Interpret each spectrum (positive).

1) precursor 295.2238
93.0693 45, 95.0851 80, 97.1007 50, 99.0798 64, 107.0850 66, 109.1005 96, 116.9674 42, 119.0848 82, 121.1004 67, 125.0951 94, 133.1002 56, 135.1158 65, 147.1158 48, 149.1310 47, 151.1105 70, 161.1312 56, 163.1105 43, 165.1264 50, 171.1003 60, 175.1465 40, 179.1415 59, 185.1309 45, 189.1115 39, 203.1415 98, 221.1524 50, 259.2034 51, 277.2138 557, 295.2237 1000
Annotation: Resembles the [M+H]+ spectrum of FA 18:2;O (m/z 297.2424); the precursor differs by -H2. That gives C18H30O3 ([M+H]+). The link is tentative. Elutes at 21.5 min.
Annotated peaks: 93.0693: C7H9+ | 95.0851: C7H11+ | 97.1007: C7H13+ | 99.0798: C6H11O+ | 107.0850: C8H11+ | 109.1005: C8H13+ | 119.0848: C9H11+ | 121.1004: C9H13+ | 125.0951: C8H13O+ | 133.1002: C10H13+ | 135.1158: C10H15+ | 147.1158: C11H15+ | 149.1310: C11H17+ | 151.1105: C10H15O+ | 161.1312: C12H17+ | 163.1105: C11H15O+ | 165.1264: C11H17O+ | 175.1465: C13H19+ | 179.1415: C12H19O+ | 221.1524: C14H21O2+ loss of C4H10O | 259.2034: C18H27O+ loss of 2 H2O | 277.2138: C18H29O2+ loss of H2O | 295.2237: C18H31O3+ (precursor)

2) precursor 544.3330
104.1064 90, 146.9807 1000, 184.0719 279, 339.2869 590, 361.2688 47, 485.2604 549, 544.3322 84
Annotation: C26H52NNaO7P+; most likely C26H52NO7P as [M+Na]+. No structure assigned. Class: Glycerophospholipids. Estimated probability 0.99. Elutes at 18.8 min.
Annotated peaks: 104.1064: C5H14NO+ | 146.9807: C2H5NaO4P+ | 339.2869: C21H39O3+ | 361.2688: C21H38NaO3+ | 485.2604: C23H43NaO7P+ loss of C3H9N | 544.3322: C26H52NNaO7P+ (precursor)

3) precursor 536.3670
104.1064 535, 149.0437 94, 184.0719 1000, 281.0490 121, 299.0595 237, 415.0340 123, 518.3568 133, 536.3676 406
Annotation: Fragments are those of a lysophosphatidylcholine. Mass fits LPC 19:1, C27H54NO7P, as [M+H]+. Elutes at 21.9 min.
Annotated peaks: 104.1064: C5H14NO+ | 184.0719: C5H15NO4P+ | 518.3568: C27H53NO6P+ loss of H2O | 536.3676: C27H55NO7P+ (precursor)

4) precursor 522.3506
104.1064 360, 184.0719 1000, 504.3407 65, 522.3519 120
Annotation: Level 3: LPC 18:1 | C26H52NO7P | [M+H]+. Elutes at 21.2 min.
Annotated peaks: 104.1064: C5H14NO+ | 184.0719: C5H15NO4P+ | 504.3407: C26H51NO6P+ loss of H2O | 522.3519: C26H53NO7P+ (precursor)

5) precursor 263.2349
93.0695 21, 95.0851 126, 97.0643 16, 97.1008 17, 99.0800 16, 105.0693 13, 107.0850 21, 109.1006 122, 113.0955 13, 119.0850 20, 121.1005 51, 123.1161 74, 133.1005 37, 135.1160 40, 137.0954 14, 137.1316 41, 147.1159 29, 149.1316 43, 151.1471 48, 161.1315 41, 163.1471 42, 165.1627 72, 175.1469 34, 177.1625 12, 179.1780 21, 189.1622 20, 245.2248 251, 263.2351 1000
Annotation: The ion is C18H31O+. Class: Fatty Acyls. Estimated probability 1.00. Elutes at 21.8 min.
Annotated peaks: 93.0695: C7H9+ | 95.0851: C7H11+ | 97.0643: C6H9O+ | 97.1008: C7H13+ | 99.0800: C6H11O+ | 105.0693: C8H9+ | 107.0850: C8H11+ | 109.1006: C8H13+ | 113.0955: C7H13O+ | 119.0850: C9H11+ | 121.1005: C9H13+ | 123.1161: C9H15+ | 133.1005: C10H13+ | 135.1160: C10H15+ | 137.0954: C9H13O+ | 137.1316: C10H17+ | 147.1159: C11H15+ | 149.1316: C11H17+ | 151.1471: C11H19+ | 161.1315: C12H17+ | 163.1471: C12H19+ | 165.1627: C12H21+ loss of C6H10O | 175.1469: C13H19+ loss of C5H12O | 177.1625: C13H21+ loss of C5H10O | 179.1780: C13H23+ loss of C5H8O | 189.1622: C14H21+ loss of C4H10O | 245.2248: C18H29+ loss of H2O | 263.2351: C18H31O+ (precursor)

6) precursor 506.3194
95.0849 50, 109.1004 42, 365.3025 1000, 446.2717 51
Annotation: Fragments are those of a lysophosphatidylethanolamine. Mass fits LPE 20:2, C25H48NO7P, as [M+H]+. Elutes at 20.5 min.
Annotated peaks: 95.0849: C7H11+ | 109.1004: C8H13+ | 365.3025: C23H41O3+

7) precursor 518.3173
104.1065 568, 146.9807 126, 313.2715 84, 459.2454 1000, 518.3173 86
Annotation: Lipid LPC 16:0 (C24H50NO7P, [M+Na]+); chains and positions are not fixed. Estimated probability 0.97. Elutes at 18.3 min.
Annotated peaks: 104.1065: C5H14NO+ | 146.9807: C2H5NaO4P+ | 313.2715: C19H37O3+ | 459.2454: C21H41NaO7P+ loss of C3H9N | 518.3173: C24H50NNaO7P+ (precursor)

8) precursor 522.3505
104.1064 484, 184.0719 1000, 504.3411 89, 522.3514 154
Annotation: Level 3: LPC 18:1 | C26H52NO7P | [M+H]+. The chain is known only by its carbons and double bonds. Elutes at 20.2 min.
Annotated peaks: 104.1064: C5H14NO+ | 184.0719: C5H15NO4P+ | 504.3411: C26H51NO6P+ loss of H2O | 522.3514: C26H53NO7P+ (precursor)

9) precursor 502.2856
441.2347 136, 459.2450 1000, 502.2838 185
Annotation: [M+Na]+ of LPE 18:1, C23H46NO7P; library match, given at the level the spectrum supports. Double-bond position and branching are not determined. Elutes at 20.0 min.
Annotated peaks: 441.2347: C21H39NaO6P+ loss of C2H7NO | 459.2450: C21H41NaO7P+ loss of C2H5N | 502.2838: C23H46NNaO7P+ (precursor)

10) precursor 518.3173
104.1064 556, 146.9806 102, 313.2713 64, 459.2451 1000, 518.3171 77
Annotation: Lipid LPC 16:0 (C24H50NO7P, [M+Na]+); chains and positions are not fixed. Estimated probability 0.97. Elutes at 19.3 min.
Annotated peaks: 104.1064: C5H14NO+ | 146.9806: C2H5NaO4P+ | 313.2713: C19H37O3+ | 459.2451: C21H41NaO7P+ loss of C3H9N | 518.3171: C24H50NNaO7P+ (precursor)

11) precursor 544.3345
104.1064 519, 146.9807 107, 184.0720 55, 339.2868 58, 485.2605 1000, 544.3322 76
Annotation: LPC 18:1, C26H52NO7P, [M+Na]+ (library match). The chain is known only by its carbons and double bonds. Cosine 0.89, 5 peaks. Elutes at 19.8 min.
Annotated peaks: 104.1064: C5H14NO+ | 146.9807: C2H5NaO4P+ | 339.2868: C21H39O3+ | 485.2605: C23H43NaO7P+ loss of C3H9N | 544.3322: C26H52NNaO7P+ (precursor)

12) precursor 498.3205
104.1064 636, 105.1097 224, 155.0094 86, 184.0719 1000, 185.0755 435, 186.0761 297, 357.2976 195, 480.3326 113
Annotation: No annotation. Elutes at 20.5 min.

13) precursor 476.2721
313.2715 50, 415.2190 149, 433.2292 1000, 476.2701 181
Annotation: C21H44NO7P, seen as [M+Na]+: LPE 16:0. The spectrum gives chain length, not branching or attachment site. Elutes at 19.1 min.
Annotated peaks: 313.2715: C19H37O3+ | 415.2190: C19H37NaO6P+ loss of C2H7NO | 433.2292: C19H39NaO7P+ loss of C2H5N | 476.2701: C21H44NNaO7P+ (precursor)

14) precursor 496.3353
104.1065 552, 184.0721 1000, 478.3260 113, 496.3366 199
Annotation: LPC 16:0, C24H50NO7P, [M+H]+; lysophosphatidylcholine by its class-specific fragments. Branching and the place of the chain on the backbone are not determined. Elutes at 18.3 min.
Annotated peaks: 104.1065: C5H14NO+ | 184.0721: C5H15NO4P+ | 478.3260: C24H49NO6P+ loss of H2O | 496.3366: C24H51NO7P+ (precursor)

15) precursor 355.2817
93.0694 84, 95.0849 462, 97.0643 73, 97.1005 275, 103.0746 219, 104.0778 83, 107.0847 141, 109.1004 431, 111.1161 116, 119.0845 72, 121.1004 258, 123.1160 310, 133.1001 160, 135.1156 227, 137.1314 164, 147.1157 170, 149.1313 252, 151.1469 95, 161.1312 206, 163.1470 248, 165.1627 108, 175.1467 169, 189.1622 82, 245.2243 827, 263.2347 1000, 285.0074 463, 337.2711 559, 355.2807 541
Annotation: [M+H]+ of MG 18:2, C21H38O4; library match, given at the level the spectrum supports. The chain is known only by its carbons and double bonds. Elutes at 21.1 min.
Annotated peaks: 93.0694: C7H9+ | 95.0849: C7H11+ | 97.0643: C6H9O+ | 97.1005: C7H13+ | 107.0847: C8H11+ | 109.1004: C8H13+ | 111.1161: C8H15+ | 119.0845: C9H11+ | 121.1004: C9H13+ | 123.1160: C9H15+ | 133.1001: C10H13+ | 135.1156: C10H15+ | 137.1314: C10H17+ | 147.1157: C11H15+ | 149.1313: C11H17+ | 151.1469: C11H19+ | 161.1312: C12H17+ | 163.1470: C12H19+ | 165.1627: C12H21+ | 175.1467: C13H19+ | 189.1622: C14H21+ | 245.2243: C18H29+ | 263.2347: C18H31O+ loss of C3H8O3 | 337.2711: C21H37O3+ loss of H2O | 355.2807: C21H39O4+ (precursor)

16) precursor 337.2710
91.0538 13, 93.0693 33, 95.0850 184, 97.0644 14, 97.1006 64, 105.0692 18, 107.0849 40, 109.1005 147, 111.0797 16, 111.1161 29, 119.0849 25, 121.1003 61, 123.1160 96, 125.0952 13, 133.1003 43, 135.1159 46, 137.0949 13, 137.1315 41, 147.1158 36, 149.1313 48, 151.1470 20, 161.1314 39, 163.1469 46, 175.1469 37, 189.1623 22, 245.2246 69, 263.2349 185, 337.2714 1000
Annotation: The ion is C21H37O3+. Estimated probability 1.00. Elutes at 21.1 min.
Annotated peaks: 91.0538: C7H7+ | 93.0693: C7H9+ | 95.0850: C7H11+ | 97.0644: C6H9O+ | 97.1006: C7H13+ | 105.0692: C8H9+ | 107.0849: C8H11+ | 109.1005: C8H13+ | 111.0797: C7H11O+ | 111.1161: C8H15+ | 119.0849: C9H11+ | 121.1003: C9H13+ | 123.1160: C9H15+ | 125.0952: C8H13O+ | 133.1003: C10H13+ | 135.1159: C10H15+ | 137.0949: C9H13O+ | 137.1315: C10H17+ | 147.1158: C11H15+ | 149.1313: C11H17+ | 151.1470: C11H19+ | 161.1314: C12H17+ | 163.1469: C12H19+ | 175.1469: C13H19+ | 189.1623: C14H21+ | 245.2246: C18H29+ loss of C3H8O3 | 263.2349: C18H31O+ loss of C3H6O2 | 337.2714: C21H37O3+ (precursor)

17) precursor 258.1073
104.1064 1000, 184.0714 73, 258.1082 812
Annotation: The ion is C8H21NO6P+. Estimated probability 0.99. Elutes at 18.5 min.
Annotated peaks: 104.1064: C5H14NO+ | 184.0714: C5H15NO4P+ loss of C3H6O2 | 258.1082: C8H21NO6P+ (precursor)

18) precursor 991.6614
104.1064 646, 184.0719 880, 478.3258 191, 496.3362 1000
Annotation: The ion is C48H101N2O14P2+. Estimated probability 0.99. Elutes at 18.4 min.
Annotated peaks: 104.1064: C5H14NO+ | 184.0719: C5H15NO4P+ | 478.3258: C24H49NO6P+ | 496.3362: C24H51NO7P+

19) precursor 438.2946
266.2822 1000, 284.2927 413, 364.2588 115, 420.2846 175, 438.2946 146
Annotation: Lipid LPE O-16:1 (C21H44NO6P, [M+H]+), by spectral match. Double-bond position and branching are not determined. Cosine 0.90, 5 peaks. Elutes at 22.0 min.
Annotated peaks: 266.2822: C18H36N+ | 284.2927: C18H38NO+ | 364.2588: C18H39NO4P+ loss of C3H6O2 | 420.2846: C21H43NO5P+ loss of H2O | 438.2946: C21H45NO6P+ (precursor)

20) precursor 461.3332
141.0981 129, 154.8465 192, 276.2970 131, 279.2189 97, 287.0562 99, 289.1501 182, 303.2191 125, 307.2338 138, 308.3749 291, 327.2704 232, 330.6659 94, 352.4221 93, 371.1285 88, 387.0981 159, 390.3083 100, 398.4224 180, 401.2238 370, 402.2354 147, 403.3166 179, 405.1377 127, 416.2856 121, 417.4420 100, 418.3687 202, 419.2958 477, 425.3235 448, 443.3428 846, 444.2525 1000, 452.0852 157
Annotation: Not annotated. Elutes at 20.3 min.

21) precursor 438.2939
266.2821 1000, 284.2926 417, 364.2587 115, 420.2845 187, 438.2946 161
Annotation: LPE O-16:1, C21H44NO6P, [M+H]+ (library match). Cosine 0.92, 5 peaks. Elutes at 20.9 min.
Annotated peaks: 266.2821: C18H36N+ | 284.2926: C18H38NO+ | 364.2587: C18H39NO4P+ loss of C3H6O2 | 420.2845: C21H43NO5P+ loss of H2O | 438.2946: C21H45NO6P+ (precursor)

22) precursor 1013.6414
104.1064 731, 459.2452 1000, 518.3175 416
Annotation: The ion is C48H100N2NaO14P2+. Class: Glycerophospholipids. Estimated probability 0.99. Elutes at 18.5 min.
Annotated peaks: 104.1064: C5H14NO+ | 518.3175: C24H50NNaO7P+

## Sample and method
Sample origin: Mus musculus
Strain: C57BL/6J
Material: lung
Method: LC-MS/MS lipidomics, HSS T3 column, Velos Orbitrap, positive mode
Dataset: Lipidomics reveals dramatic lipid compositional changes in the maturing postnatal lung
